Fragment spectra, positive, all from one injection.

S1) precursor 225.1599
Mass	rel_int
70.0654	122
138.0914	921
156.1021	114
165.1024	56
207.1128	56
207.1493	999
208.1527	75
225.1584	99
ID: The ion is C12H21N2O2+. Confidence 0.96. RT 24 s.

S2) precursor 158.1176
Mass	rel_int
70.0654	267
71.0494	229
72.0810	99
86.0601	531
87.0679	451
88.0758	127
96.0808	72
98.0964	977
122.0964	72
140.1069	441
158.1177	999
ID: Ion C8H16NO2+, likely [M+H]+ of C8H15NO2; structure open. Confidence 0.76. RT 41 s.

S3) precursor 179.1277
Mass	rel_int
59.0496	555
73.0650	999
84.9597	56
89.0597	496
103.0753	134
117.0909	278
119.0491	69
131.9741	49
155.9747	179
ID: Ion C8H19O4+, likely [M+H]+ of C8H18O4; structure open. Class: Organooxygen compounds. Confidence 1.00. RT 75 s.

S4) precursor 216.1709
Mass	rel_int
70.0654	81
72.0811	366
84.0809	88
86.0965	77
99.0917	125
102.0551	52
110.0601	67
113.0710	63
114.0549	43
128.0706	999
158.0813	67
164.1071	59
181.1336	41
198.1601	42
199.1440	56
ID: Best ion formula, uncertain: C10H22N3O2+. Confidence 0.63. RT 16 s.

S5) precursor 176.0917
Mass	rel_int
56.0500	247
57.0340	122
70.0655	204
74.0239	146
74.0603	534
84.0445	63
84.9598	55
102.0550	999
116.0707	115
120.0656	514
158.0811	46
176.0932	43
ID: Ion C7H14NO4+, likely [M+H]+ of C7H13NO4; structure open. Class: Carboxylic acids and derivatives. Confidence 0.98. RT 22 s.

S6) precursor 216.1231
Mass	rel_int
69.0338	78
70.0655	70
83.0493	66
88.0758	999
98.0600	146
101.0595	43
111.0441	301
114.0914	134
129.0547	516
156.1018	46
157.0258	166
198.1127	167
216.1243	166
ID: The ion is C10H18NO4+. Confidence 1.00. RT 72 s.

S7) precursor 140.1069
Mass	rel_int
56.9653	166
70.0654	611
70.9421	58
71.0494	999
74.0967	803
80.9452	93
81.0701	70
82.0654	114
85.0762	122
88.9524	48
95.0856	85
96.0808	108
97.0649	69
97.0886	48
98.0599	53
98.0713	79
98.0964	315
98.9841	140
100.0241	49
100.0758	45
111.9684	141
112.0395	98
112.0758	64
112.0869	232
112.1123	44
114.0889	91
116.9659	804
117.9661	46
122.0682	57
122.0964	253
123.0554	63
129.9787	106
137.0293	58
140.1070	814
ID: Ion C8H14NO+, likely [M+H]+ of C8H13NO; structure open. Confidence 0.94. RT 42 s.

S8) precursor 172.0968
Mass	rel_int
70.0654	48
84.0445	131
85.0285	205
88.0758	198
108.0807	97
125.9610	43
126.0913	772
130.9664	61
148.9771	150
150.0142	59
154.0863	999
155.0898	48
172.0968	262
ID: The ion is C8H14NO3+. Confidence 1.00. RT 65 s.

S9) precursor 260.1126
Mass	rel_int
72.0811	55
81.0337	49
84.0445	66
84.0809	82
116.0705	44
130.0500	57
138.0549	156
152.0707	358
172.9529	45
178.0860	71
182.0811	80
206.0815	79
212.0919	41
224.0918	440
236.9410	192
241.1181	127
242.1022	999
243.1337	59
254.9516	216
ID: Ion C11H18NO6+, likely [M+H]+ of C11H17NO6; structure open. Confidence 0.88. RT 19 s.

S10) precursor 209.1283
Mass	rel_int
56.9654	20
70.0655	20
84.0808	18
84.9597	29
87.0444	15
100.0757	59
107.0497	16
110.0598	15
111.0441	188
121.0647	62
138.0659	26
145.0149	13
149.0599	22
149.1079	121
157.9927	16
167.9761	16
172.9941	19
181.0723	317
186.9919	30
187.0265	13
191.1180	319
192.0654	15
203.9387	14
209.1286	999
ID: The ion is C11H17N2O2+. Confidence 0.93. RT 37 s.

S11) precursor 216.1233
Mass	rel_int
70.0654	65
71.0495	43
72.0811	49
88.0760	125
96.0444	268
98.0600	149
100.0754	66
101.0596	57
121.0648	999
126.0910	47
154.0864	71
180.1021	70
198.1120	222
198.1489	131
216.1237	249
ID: Ion C10H18NO4+, likely [M+H]+ of C10H17NO4; structure open. Confidence 0.70. RT 42 s.
Candidates for C10H17NO4 [M+H]+, with the chance of each: 0.06 CC(O)C(C)C(=O)N1CCCC1C(=O)O (in silico) | 0.06 3-methyl-2-(4-oxopentanoylamino)butanoic acid, CC(=O)CCC(=O)NC(C(=O)O)C(C)C | 0.88 none of these

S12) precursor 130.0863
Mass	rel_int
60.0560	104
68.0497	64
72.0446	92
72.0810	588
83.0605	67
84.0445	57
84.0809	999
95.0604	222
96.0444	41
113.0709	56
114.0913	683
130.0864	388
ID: Ion C6H12NO2+, likely [M+H]+ of C6H11NO2; structure open. Class: Carboxylic acids and derivatives. Confidence 0.95. RT 15 s.
Candidates for C6H11NO2 [M+H]+, with the chance of each: 0.16 Pipecolic acid, O=C(O)C1CCCCN1 | 0.04 2-iminohexanoic acid, CCCCC(=N)C(=O)O | 0.80 none of these

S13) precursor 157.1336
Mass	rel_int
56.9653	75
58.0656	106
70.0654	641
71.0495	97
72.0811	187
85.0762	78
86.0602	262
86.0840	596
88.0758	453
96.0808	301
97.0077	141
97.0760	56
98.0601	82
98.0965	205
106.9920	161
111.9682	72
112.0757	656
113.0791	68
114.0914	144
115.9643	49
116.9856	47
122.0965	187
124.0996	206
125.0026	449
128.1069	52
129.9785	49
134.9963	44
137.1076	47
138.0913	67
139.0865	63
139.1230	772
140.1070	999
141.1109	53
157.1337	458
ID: Ion C8H17N2O+, likely [M+H]+ of C8H16N2O; structure open. Confidence 0.76. RT 25 s.

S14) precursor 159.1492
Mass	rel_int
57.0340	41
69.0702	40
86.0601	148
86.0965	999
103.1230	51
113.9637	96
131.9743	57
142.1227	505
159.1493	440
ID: [M+H]+ of C3:0 Cadaverine (C8H18N2O); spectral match. CCC(=O)NCCCCCN. RT 22 s.

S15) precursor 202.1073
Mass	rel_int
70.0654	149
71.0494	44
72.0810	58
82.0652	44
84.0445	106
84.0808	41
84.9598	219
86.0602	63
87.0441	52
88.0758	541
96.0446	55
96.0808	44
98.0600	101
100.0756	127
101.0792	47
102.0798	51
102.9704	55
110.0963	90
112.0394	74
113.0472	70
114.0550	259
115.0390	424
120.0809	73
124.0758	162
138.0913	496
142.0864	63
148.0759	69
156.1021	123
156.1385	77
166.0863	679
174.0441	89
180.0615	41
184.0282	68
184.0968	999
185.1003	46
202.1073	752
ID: The ion is C9H16NO4+. Confidence 1.00. RT 31 s.

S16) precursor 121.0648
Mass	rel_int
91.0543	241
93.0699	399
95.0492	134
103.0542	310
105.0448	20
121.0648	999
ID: The ion is C8H9O+. Confidence 1.00. RT 22 s.

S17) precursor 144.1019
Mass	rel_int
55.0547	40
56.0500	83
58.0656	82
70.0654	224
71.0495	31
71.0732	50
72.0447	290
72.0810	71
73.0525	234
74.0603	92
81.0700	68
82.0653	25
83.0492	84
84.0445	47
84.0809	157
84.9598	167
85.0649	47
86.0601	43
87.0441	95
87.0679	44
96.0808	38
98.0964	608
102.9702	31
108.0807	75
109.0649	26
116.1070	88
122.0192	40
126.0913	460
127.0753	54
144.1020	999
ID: The ion is C7H14NO2+. Confidence 0.99. RT 27 s.

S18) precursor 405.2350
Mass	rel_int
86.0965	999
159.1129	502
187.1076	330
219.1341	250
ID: Ion C17H33N4O7+, likely [M+H]+ of C17H32N4O7; structure open. Class: Polypeptides. Confidence 0.99. RT 52 s.
Candidates for C17H32N4O7 [M+H]+, with the chance of each: 0.44 CC(C)CC(NC(=O)C(NC(=O)C(N)CO)C(C)C)C(=O)NC(CO)C(=O)O | 0.04 CCC(C)C(NC(=O)C(NC(=O)C(N)CO)C(C)C)C(=O)NC(CO)C(=O)O (in silico) | 0.52 none of these

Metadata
Sample origin: Homo sapiens
Acquired on: Q Exactive
This injection: time: 12:00 h; material: saliva; extract: 80% methanol
Project: SEED - Saliva Dataset
Keywords: saliva, human, SEED
Accession: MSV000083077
